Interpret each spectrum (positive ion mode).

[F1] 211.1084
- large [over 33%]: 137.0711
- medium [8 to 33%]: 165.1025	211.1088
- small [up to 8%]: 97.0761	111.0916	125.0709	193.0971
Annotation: Ion C10H15N2O3+, likely [M+H]+ of C10H14N2O3; structure open. Retention time: 5.2 min.
Annotated peaks: 211.1088 = C10H15N2O3+ (precursor); 193.0971 = C10H13N2O2+; 165.1025 = C9H13N2O+; 137.0711 = C7H9N2O+; 125.0709 = C6H9N2O+; 97.0761 = C5H9N2+

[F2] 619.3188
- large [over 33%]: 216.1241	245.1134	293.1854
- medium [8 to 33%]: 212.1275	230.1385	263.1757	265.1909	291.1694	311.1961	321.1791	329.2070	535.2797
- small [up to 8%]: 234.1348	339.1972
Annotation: No annotation. Retention time: 5.2 min.

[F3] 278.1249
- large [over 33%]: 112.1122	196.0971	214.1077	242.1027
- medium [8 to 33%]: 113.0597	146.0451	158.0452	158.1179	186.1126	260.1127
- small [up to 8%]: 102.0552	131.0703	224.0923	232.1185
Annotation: Ion C11H20NO7+, likely [M+H]+ of C11H19NO7; structure open. Likely class: Carboxylic acids and derivatives. Retention time: 5.4 min.
Annotated peaks: 260.1127 = C11H18NO6+; 242.1027 = C11H16NO5+; 232.1185 = C10H18NO5+; 224.0923 = C11H14NO4+; 214.1077 = C10H16NO4+; 196.0971 = C10H14NO3+; 186.1126 = C9H16NO3+; 158.1179 = C8H16NO2+; 158.0452 = C6H8NO4+; 146.0451 = C5H8NO4+; 131.0703 = C6H11O3+; 113.0597 = C6H9O2+; 112.1122 = C7H14N+; 102.0552 = C4H8NO2+

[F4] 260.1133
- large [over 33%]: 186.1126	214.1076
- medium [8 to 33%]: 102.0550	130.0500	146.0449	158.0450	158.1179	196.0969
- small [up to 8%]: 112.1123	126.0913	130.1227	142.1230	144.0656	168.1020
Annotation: The ion is C11H18NO6+. Retention time: 5.3 min.
Annotated peaks: 214.1076 = C10H16NO4+; 196.0969 = C10H14NO3+; 186.1126 = C9H16NO3+; 158.1179 = C8H16NO2+; 158.0450 = C6H8NO4+; 146.0449 = C5H8NO4+; 144.0656 = C6H10NO3+; 130.1227 = C7H16NO+; 130.0500 = C5H8NO3+; 112.1123 = C7H14N+; 102.0550 = C4H8NO2+

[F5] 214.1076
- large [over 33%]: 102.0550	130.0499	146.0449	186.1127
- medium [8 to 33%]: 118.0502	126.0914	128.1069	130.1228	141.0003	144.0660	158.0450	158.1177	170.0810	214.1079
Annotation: The ion is C10H16NO4+. Retention time: 5.3 min.
Annotated peaks: 214.1079 = C10H16NO4+ (precursor); 186.1127 = C9H16NO3+; 170.0810 = C8H12NO3+; 158.1177 = C8H16NO2+; 158.0450 = C6H8NO4+; 146.0449 = C5H8NO4+; 144.0660 = C6H10NO3+; 130.1228 = C7H16NO+; 130.0499 = C5H8NO3+; 128.1069 = C7H14NO+; 126.0914 = C7H12NO+; 118.0502 = C4H8NO3+; 102.0550 = C4H8NO2+

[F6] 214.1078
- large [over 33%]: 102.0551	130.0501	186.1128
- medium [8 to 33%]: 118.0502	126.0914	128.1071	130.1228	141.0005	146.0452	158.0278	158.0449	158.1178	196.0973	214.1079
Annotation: The ion is C10H16NO4+. Retention time: 5.3 min.
Annotated peaks: 214.1079 = C10H16NO4+ (precursor); 196.0973 = C10H14NO3+; 186.1128 = C9H16NO3+; 158.1178 = C8H16NO2+; 158.0449 = C6H8NO4+; 146.0452 = C5H8NO4+; 130.1228 = C7H16NO+; 130.0501 = C5H8NO3+; 128.1071 = C7H14NO+; 126.0914 = C7H12NO+; 118.0502 = C4H8NO3+; 102.0551 = C4H8NO2+

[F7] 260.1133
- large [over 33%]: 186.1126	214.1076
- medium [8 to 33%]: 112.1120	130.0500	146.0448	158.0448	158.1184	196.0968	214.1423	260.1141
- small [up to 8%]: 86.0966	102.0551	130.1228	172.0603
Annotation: Ion C11H18NO6+, likely [M+H]+ of C11H17NO6; structure open. Likely class: Carboxylic acids and derivatives. Retention time: 5.6 min.
Annotated peaks: 260.1141 = C11H18NO6+ (precursor); 214.1076 = C10H16NO4+; 196.0968 = C10H14NO3+; 186.1126 = C9H16NO3+; 158.1184 = C8H16NO2+; 158.0448 = C6H8NO4+; 146.0448 = C5H8NO4+; 130.1228 = C7H16NO+; 130.0500 = C5H8NO3+; 112.1120 = C7H14N+; 102.0551 = C4H8NO2+
Chance of each structure for C11H17NO6 [M+H]+: 6% CC(C)CC(C(=O)O)N1C(=O)COCC1C(=O)O (in silico); 4% COC(=O)C1OC1C(=O)NC(CC(C)C)C(=O)O; 90% not listed

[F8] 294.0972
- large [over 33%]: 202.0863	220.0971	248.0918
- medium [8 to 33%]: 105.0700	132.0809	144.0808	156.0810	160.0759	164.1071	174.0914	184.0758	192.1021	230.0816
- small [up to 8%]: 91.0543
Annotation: The ion is C14H16NO6+. Likely class: Carboxylic acids and derivatives. Retention time: 5.5 min.
Annotated peaks: 248.0918 = C13H14NO4+; 230.0816 = C13H12NO3+; 220.0971 = C12H14NO3+; 202.0863 = C12H12NO2+; 192.1021 = C11H14NO2+; 184.0758 = C12H10NO+; 174.0914 = C11H12NO+; 164.1071 = C10H14NO+; 160.0759 = C10H10NO+; 156.0810 = C11H10N+; 144.0808 = C10H10N+; 132.0809 = C9H10N+; 105.0700 = C8H9+; 91.0543 = C7H7+

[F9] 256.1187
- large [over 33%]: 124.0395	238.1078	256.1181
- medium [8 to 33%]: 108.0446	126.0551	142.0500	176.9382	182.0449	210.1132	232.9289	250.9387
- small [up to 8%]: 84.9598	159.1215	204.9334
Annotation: Ion C12H18NO5+, likely [M+H]+ of C12H17NO5; structure open. Retention time: 5.2 min.
Annotated peaks: 256.1181 = C12H18NO5+ (precursor); 238.1078 = C12H16NO4+; 210.1132 = C11H16NO3+; 182.0449 = C8H8NO4+; 142.0500 = C6H8NO3+; 126.0551 = C6H8NO2+; 124.0395 = C6H6NO2+; 108.0446 = C6H6NO+

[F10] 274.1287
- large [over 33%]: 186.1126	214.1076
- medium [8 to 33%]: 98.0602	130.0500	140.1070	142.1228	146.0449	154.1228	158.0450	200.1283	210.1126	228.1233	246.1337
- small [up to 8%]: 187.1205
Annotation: The ion is C12H20NO6+. Likely class: Carboxylic acids and derivatives. Retention time: 5.5 min.
Annotated peaks: 246.1337 = C11H20NO5+; 228.1233 = C11H18NO4+; 214.1076 = C10H16NO4+; 210.1126 = C11H16NO3+; 200.1283 = C10H18NO3+; 186.1126 = C9H16NO3+; 158.0450 = C6H8NO4+; 154.1228 = C9H16NO+; 146.0449 = C5H8NO4+; 142.1228 = C8H16NO+; 140.1070 = C8H14NO+; 130.0500 = C5H8NO3+; 98.0602 = C5H8NO+

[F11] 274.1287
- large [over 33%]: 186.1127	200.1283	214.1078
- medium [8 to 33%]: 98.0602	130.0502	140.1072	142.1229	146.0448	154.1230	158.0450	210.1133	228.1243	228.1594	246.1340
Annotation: Ion C12H20NO6+, likely [M+H]+ of C12H19NO6; structure open. Retention time: 5.4 min.
Annotated peaks: 246.1340 = C11H20NO5+; 228.1243 = C11H18NO4+; 214.1078 = C10H16NO4+; 210.1133 = C11H16NO3+; 200.1283 = C10H18NO3+; 186.1127 = C9H16NO3+; 158.0450 = C6H8NO4+; 154.1230 = C9H16NO+; 146.0448 = C5H8NO4+; 142.1229 = C8H16NO+; 140.1072 = C8H14NO+; 130.0502 = C5H8NO3+; 98.0602 = C5H8NO+

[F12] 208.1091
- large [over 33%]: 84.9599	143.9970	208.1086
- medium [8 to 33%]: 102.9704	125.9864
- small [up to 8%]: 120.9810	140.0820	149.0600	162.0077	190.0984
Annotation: No annotation. Retention time: 5.3 min.

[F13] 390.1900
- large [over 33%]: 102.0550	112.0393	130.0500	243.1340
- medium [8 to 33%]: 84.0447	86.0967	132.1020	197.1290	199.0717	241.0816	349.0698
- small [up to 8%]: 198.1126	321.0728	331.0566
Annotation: Ion C16H28N3O8+, likely [M+H]+ of C16H27N3O8; structure open. Retention time: 5.7 min.
Annotated peaks: 243.1340 = C11H19N2O4+; 241.0816 = C10H13N2O5+; 199.0717 = C8H11N2O4+; 198.1126 = C10H16NO3+; 197.1290 = C10H17N2O2+; 132.1020 = C6H14NO2+; 130.0500 = C5H8NO3+; 112.0393 = C5H6NO2+; 102.0550 = C4H8NO2+; 86.0967 = C5H12N+; 84.0447 = C4H6NO+

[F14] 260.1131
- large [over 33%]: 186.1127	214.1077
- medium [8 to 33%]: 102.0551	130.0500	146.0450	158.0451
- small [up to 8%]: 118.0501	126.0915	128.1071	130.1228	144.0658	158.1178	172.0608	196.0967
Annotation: The ion is C11H18NO6+. Likely class: Carboxylic acids and derivatives. Retention time: 5.4 min.
Annotated peaks: 214.1077 = C10H16NO4+; 186.1127 = C9H16NO3+; 158.1178 = C8H16NO2+; 158.0451 = C6H8NO4+; 146.0450 = C5H8NO4+; 130.1228 = C7H16NO+; 130.0500 = C5H8NO3+; 126.0915 = C7H12NO+; 102.0551 = C4H8NO2+

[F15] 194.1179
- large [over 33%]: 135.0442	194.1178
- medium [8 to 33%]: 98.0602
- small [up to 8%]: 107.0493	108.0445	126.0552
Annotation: The ion is C11H16NO2+. Retention time: 5.5 min.
Annotated peaks: 194.1178 = C11H16NO2+ (precursor); 135.0442 = C8H7O2+; 126.0552 = C6H8NO2+; 107.0493 = C7H7O+; 98.0602 = C5H8NO+
Chance of each structure for C11H16NO2 [M]+: 30% (4-carboxyphenyl)methyl-trimethylazanium, C[N+](C)(C)Cc1ccc(C(=O)O)cc1; 70% not listed

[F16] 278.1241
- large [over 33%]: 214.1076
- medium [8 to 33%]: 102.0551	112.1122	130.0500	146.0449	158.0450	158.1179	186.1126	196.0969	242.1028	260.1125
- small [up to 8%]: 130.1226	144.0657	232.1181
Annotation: Ion C11H20NO7+, likely [M+H]+ of C11H19NO7; structure open. Retention time: 5.2 min.
Annotated peaks: 260.1125 = C11H18NO6+; 242.1028 = C11H16NO5+; 214.1076 = C10H16NO4+; 196.0969 = C10H14NO3+; 186.1126 = C9H16NO3+; 158.1179 = C8H16NO2+; 158.0450 = C6H8NO4+; 146.0449 = C5H8NO4+; 130.0500 = C5H8NO3+; 112.1122 = C7H14N+; 102.0551 = C4H8NO2+
Chance of each structure for C11H19NO7 [M+H]+: 13% CC(C)CC(NC(C(=O)O)C(O)CC(=O)O)C(=O)O (in silico); 6% CC(C)CC(NC(CC(O)C(=O)O)C(=O)O)C(=O)O (in silico); 81% not listed

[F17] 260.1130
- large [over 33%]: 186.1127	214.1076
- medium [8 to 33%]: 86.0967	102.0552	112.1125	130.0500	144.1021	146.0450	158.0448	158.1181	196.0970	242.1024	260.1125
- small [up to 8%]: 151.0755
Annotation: The ion is C11H18NO6+. Likely class: Carboxylic acids and derivatives. Retention time: 5.5 min.
Annotated peaks: 260.1125 = C11H18NO6+ (precursor); 242.1024 = C11H16NO5+; 214.1076 = C10H16NO4+; 196.0970 = C10H14NO3+; 186.1127 = C9H16NO3+; 158.1181 = C8H16NO2+; 158.0448 = C6H8NO4+; 151.0755 = C9H11O2+; 146.0450 = C5H8NO4+; 144.1021 = C7H14NO2+; 130.0500 = C5H8NO3+; 112.1125 = C7H14N+; 102.0552 = C4H8NO2+; 86.0967 = C5H12N+

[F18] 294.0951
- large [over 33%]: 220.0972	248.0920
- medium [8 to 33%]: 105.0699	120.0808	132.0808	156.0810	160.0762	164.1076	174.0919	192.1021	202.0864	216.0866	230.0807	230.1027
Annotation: The ion is C14H16NO6+. Likely class: Carboxylic acids and derivatives. Retention time: 5.3 min.
Annotated peaks: 248.0920 = C13H14NO4+; 230.0807 = C13H12NO3+; 220.0972 = C12H14NO3+; 202.0864 = C12H12NO2+; 192.1021 = C11H14NO2+; 174.0919 = C11H12NO+; 164.1076 = C10H14NO+; 160.0762 = C10H10NO+; 156.0810 = C11H10N+; 132.0808 = C9H10N+; 120.0808 = C8H10N+; 105.0699 = C8H9+

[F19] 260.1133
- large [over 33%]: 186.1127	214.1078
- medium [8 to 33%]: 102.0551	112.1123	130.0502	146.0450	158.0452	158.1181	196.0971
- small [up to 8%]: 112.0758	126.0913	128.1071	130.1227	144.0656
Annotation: The ion is C11H18NO6+. Likely class: Carboxylic acids and derivatives. Retention time: 5.3 min.
Annotated peaks: 214.1078 = C10H16NO4+; 196.0971 = C10H14NO3+; 186.1127 = C9H16NO3+; 158.1181 = C8H16NO2+; 158.0452 = C6H8NO4+; 146.0450 = C5H8NO4+; 144.0656 = C6H10NO3+; 130.1227 = C7H16NO+; 130.0502 = C5H8NO3+; 112.1123 = C7H14N+; 102.0551 = C4H8NO2+

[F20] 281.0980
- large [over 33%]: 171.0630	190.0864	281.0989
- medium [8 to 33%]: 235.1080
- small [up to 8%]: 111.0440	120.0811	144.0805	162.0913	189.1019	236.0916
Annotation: Unassigned. Retention time: 5.7 min.

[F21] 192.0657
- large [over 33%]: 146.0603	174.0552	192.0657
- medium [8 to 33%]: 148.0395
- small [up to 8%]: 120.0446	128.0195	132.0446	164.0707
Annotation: The ion is C10H10NO3+. Retention time: 5.5 min.
Annotated peaks: 192.0657 = C10H10NO3+ (precursor); 174.0552 = C10H8NO2+; 148.0395 = C8H6NO2+; 146.0603 = C9H8NO+; 120.0446 = C7H6NO+

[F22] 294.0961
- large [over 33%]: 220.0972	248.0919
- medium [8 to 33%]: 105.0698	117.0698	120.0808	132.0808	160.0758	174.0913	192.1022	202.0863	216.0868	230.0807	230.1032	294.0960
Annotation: The ion is C14H16NO6+. Retention time: 5.2 min.
Annotated peaks: 294.0960 = C14H16NO6+ (precursor); 248.0919 = C13H14NO4+; 230.0807 = C13H12NO3+; 220.0972 = C12H14NO3+; 202.0863 = C12H12NO2+; 192.1022 = C11H14NO2+; 174.0913 = C11H12NO+; 160.0758 = C10H10NO+; 132.0808 = C9H10N+; 120.0808 = C8H10N+; 117.0698 = C9H9+; 105.0698 = C8H9+

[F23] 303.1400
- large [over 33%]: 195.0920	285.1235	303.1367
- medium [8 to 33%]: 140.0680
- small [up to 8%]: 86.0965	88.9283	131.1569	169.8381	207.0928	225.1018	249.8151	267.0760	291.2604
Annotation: Not annotated. Retention time: 5.7 min.

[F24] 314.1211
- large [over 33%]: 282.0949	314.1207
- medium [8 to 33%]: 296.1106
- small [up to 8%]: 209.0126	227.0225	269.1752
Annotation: The ion is C12H21NNaO7+. This ion alone may not settle the call. Retention time: 5.4 min.
Annotated peaks: 314.1207 = C12H21NNaO7+ (precursor); 296.1106 = C12H19NNaO6+; 282.0949 = C11H17NNaO6+

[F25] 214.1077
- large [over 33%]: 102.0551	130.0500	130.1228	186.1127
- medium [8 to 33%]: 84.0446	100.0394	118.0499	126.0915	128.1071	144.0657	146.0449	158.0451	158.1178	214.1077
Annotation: The ion is C10H16NO4+. Retention time: 5.4 min.
Annotated peaks: 214.1077 = C10H16NO4+ (precursor); 186.1127 = C9H16NO3+; 158.1178 = C8H16NO2+; 158.0451 = C6H8NO4+; 146.0449 = C5H8NO4+; 144.0657 = C6H10NO3+; 130.1228 = C7H16NO+; 130.0500 = C5H8NO3+; 128.1071 = C7H14NO+; 126.0915 = C7H12NO+; 118.0499 = C4H8NO3+; 102.0551 = C4H8NO2+; 100.0394 = C4H6NO2+; 84.0446 = C4H6NO+

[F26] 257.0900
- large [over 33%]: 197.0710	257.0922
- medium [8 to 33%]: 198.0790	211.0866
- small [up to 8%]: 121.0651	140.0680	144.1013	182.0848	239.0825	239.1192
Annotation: No annotation. Retention time: 5.6 min.

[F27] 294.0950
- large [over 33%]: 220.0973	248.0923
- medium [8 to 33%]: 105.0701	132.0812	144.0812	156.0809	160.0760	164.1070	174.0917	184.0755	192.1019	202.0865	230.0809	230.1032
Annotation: The ion is C14H16NO6+. Likely class: Carboxylic acids and derivatives. Retention time: 5.5 min.
Annotated peaks: 248.0923 = C13H14NO4+; 230.0809 = C13H12NO3+; 220.0973 = C12H14NO3+; 202.0865 = C12H12NO2+; 192.1019 = C11H14NO2+; 184.0755 = C12H10NO+; 174.0917 = C11H12NO+; 164.1070 = C10H14NO+; 160.0760 = C10H10NO+; 156.0809 = C11H10N+; 144.0812 = C10H10N+; 132.0812 = C9H10N+; 105.0701 = C8H9+

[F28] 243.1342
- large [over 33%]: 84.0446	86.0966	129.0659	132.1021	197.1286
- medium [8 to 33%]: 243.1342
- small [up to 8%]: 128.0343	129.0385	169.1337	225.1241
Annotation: Ion C11H19N2O4+, likely [M+H]+ of C11H18N2O4; structure open. Likely class: Carboxylic acids and derivatives. Retention time: 5.4 min.
Annotated peaks: 243.1342 = C11H19N2O4+ (precursor); 197.1286 = C10H17N2O2+; 169.1337 = C9H17N2O+; 132.1021 = C6H14NO2+; 129.0659 = C5H9N2O2+; 86.0966 = C5H12N+; 84.0446 = C4H6NO+
Chance of each structure for C11H18N2O4 [M+H]+: 7% 3-(5-butan-2-yl-3,6-dioxopiperazin-2-yl)propanoic acid, CCC(C)C1NC(=O)C(CCC(=O)O)NC1=O; 6% PyroglutamylIsoleucine, CCC(C)C(NC(=O)C1CCC(=O)N1)C(=O)O; 5% Pyroglutamylleucine, CC(C)CC(NC(=O)C1CCC(=O)N1)C(=O)O; 82% not listed

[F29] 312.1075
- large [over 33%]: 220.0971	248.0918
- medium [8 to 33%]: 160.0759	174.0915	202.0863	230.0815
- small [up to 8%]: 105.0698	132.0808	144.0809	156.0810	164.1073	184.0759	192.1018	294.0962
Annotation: Ion C14H18NO7+, likely [M+H]+ of C14H17NO7; structure open. Likely class: Carboxylic acids and derivatives. Retention time: 5.6 min.
Annotated peaks: 294.0962 = C14H16NO6+; 248.0918 = C13H14NO4+; 230.0815 = C13H12NO3+; 220.0971 = C12H14NO3+; 202.0863 = C12H12NO2+; 192.1018 = C11H14NO2+; 184.0759 = C12H10NO+; 174.0915 = C11H12NO+; 160.0759 = C10H10NO+; 156.0810 = C11H10N+; 144.0809 = C10H10N+; 132.0808 = C9H10N+; 105.0698 = C8H9+
Chance of each structure for C14H17NO7 [M+H]+: 9% O=C(O)CC(O)C(NC(Cc1ccccc1)C(=O)O)C(=O)O (in silico); 6% O=C(O)C(O)CC(NC(Cc1ccccc1)C(=O)O)C(=O)O (in silico); 3% O=C(O)C(CCC(O)c1ccccc1)NC(C(=O)O)C(=O)O; 82% not listed

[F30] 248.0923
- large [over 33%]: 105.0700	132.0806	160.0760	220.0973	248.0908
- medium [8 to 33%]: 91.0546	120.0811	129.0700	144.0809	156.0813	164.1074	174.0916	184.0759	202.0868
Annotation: The ion is C13H14NO4+. Retention time: 5.5 min.
Annotated peaks: 248.0908 = C13H14NO4+ (precursor); 220.0973 = C12H14NO3+; 202.0868 = C12H12NO2+; 184.0759 = C12H10NO+; 174.0916 = C11H12NO+; 164.1074 = C10H14NO+; 160.0760 = C10H10NO+; 156.0813 = C11H10N+; 144.0809 = C10H10N+; 132.0806 = C9H10N+; 129.0700 = C10H9+; 120.0811 = C8H10N+; 105.0700 = C8H9+; 91.0546 = C7H7+

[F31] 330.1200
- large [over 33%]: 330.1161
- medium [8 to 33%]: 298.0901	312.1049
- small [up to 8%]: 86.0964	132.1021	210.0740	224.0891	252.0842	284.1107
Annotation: Not annotated. Retention time: 5.5 min.

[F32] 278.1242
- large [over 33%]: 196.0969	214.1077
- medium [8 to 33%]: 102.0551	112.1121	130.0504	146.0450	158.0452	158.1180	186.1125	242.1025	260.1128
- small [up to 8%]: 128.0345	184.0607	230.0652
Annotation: Ion C11H20NO7+, likely [M+H]+ of C11H19NO7; structure open. Likely class: Carboxylic acids and derivatives. Retention time: 5.3 min.
Annotated peaks: 260.1128 = C11H18NO6+; 242.1025 = C11H16NO5+; 230.0652 = C9H12NO6+; 214.1077 = C10H16NO4+; 196.0969 = C10H14NO3+; 186.1125 = C9H16NO3+; 184.0607 = C8H10NO4+; 158.1180 = C8H16NO2+; 158.0452 = C6H8NO4+; 146.0450 = C5H8NO4+; 130.0504 = C5H8NO3+; 128.0345 = C5H6NO3+; 112.1121 = C7H14N+; 102.0551 = C4H8NO2+
Chance of each structure for C11H19NO7 [M+H]+: 13% CC(C)CC(NC(C(=O)O)C(O)CC(=O)O)C(=O)O (in silico); 6% CC(C)CC(NC(CC(O)C(=O)O)C(=O)O)C(=O)O (in silico); 81% not listed

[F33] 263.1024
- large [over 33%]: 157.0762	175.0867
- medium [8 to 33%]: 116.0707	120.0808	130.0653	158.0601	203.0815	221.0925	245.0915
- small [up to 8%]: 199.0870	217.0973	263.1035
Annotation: Ion C13H15N2O4+, likely [M+H]+ of C13H14N2O4; structure open. Likely class: Indoles and derivatives. Retention time: 5.6 min.
Annotated peaks: 263.1035 = C13H15N2O4+ (precursor); 245.0915 = C13H13N2O3+; 221.0925 = C11H13N2O3+; 217.0973 = C12H13N2O2+; 203.0815 = C11H11N2O2+; 175.0867 = C10H11N2O+; 158.0601 = C10H8NO+; 157.0762 = C10H9N2+; 130.0653 = C9H8N+; 120.0808 = C8H10N+; 116.0707 = C5H10NO2+
Chance of each structure for C13H14N2O4 [M+H]+: 40% CC(=O)N1C(C(=O)O)CC2(O)c3ccccc3NC12; 16% 2-acetamido-3-(2-oxo-1,3-dihydroindol-3-yl)propanoic acid, CC(=O)NC(CC1C(=O)Nc2ccccc21)C(=O)O; 44% not listed

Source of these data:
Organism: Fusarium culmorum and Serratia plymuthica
Instrument: Q-Exactive
Study design: Interaction between the fungus Fusarium culmorum and the bacterium Serratia plymuthica grown on PDA agar plates. Extracts from the interaction zone are compared with the monocultures and the medium alone using untargeted metabolomics.
Preparation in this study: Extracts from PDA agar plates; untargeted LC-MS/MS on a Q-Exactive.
Run details: medium: PDA agar; treatment: co-culture interaction zone
Project: Fusarium - Serratia Interaction
